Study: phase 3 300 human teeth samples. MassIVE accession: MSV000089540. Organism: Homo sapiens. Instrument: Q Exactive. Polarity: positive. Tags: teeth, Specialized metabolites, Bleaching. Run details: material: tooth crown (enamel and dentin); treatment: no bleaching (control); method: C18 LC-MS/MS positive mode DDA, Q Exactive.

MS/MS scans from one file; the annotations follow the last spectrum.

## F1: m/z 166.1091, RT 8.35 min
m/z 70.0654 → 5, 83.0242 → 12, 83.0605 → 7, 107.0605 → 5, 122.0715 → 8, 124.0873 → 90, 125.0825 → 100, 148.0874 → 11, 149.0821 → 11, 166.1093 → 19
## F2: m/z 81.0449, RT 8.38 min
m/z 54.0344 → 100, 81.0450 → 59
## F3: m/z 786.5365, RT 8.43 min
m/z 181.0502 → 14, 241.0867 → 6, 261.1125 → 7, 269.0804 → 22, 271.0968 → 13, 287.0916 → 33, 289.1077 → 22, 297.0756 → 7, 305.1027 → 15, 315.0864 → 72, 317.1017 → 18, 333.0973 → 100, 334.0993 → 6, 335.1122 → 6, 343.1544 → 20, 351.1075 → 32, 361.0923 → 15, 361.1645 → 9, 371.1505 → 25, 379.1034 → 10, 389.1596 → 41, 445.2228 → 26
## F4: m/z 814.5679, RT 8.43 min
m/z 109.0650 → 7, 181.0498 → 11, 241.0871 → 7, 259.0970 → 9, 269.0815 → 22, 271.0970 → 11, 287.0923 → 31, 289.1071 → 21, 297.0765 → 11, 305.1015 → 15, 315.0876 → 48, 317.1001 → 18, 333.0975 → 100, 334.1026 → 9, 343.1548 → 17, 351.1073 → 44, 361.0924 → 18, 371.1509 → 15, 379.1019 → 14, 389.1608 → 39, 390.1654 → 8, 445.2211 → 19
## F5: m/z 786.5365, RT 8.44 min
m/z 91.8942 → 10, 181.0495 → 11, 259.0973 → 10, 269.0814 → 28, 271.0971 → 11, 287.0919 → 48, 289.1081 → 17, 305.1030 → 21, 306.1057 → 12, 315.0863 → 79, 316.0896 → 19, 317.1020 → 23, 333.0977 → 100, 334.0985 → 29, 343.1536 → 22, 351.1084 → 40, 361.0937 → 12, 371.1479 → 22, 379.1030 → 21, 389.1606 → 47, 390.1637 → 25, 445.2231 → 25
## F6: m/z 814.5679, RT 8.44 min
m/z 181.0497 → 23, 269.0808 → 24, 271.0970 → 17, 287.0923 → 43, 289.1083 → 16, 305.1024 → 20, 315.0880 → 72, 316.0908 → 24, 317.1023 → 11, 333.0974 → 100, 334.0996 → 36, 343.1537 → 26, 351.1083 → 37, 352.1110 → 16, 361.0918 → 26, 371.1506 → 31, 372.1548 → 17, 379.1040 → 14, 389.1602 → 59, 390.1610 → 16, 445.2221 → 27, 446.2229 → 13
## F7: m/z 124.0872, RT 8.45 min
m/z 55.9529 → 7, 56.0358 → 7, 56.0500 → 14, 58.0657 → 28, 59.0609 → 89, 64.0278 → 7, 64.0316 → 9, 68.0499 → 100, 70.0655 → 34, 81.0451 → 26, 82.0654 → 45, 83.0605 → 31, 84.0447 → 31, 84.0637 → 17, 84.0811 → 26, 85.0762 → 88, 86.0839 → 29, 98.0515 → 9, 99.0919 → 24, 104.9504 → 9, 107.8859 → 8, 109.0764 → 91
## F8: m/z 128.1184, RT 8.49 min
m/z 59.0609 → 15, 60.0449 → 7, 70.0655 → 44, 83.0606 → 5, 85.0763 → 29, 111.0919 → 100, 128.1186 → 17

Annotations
F1 (166.1091): Ion formula C7H12N5+; adduct and structure open. Estimated probability 1.00.
Peak assignments: m/z 166.1093 C7H12N5+ (precursor); m/z 149.0821 C7H9N4+; m/z 125.0825 C5H9N4+; m/z 124.0873 C6H10N3+; m/z 122.0715 C6H8N3+; m/z 107.0605 C6H7N2+; m/z 83.0605 C4H7N2+; m/z 70.0654 C4H8N+
F2 (81.0449): Ion formula C4H5N2+; adduct and structure open. May be an in-source fragment.
Peak assignments: m/z 81.0450 C4H5N2+ (precursor); m/z 54.0344 C3H4N+
F3 (786.5365): Unknown.
F4 (814.5679): Unknown.
F5 (786.5365): Unassigned.
F6 (814.5679): No confident match or formula.
F7 (124.0872): Ion formula C6H10N3+; adduct and structure open. Estimated probability 0.92.
Peak assignments: m/z 85.0762 C4H9N2+; m/z 84.0811 C5H10N+; m/z 83.0605 C4H7N2+; m/z 82.0654 C5H8N+; m/z 81.0451 C4H5N2+; m/z 70.0655 C4H8N+; m/z 68.0499 C4H6N+; m/z 59.0609 C2H7N2+; m/z 58.0657 C3H8N+; m/z 56.0500 C3H6N+
F8 (128.1184): Ion formula C6H14N3+; adduct and structure open. Estimated probability 1.00.
Peak assignments: m/z 128.1186 C6H14N3+ (precursor); m/z 111.0919 C6H11N2+; m/z 85.0763 C4H9N2+; m/z 83.0606 C4H7N2+; m/z 70.0655 C4H8N+; m/z 59.0609 C2H7N2+
Structure candidates for C6H13N3 [M+H]+, most likely first: 2-(2-methyl-4,5-dihydroimidazol-1-yl)ethanamine, CC1=NCCN1CCN: 10%; none of these: 90%
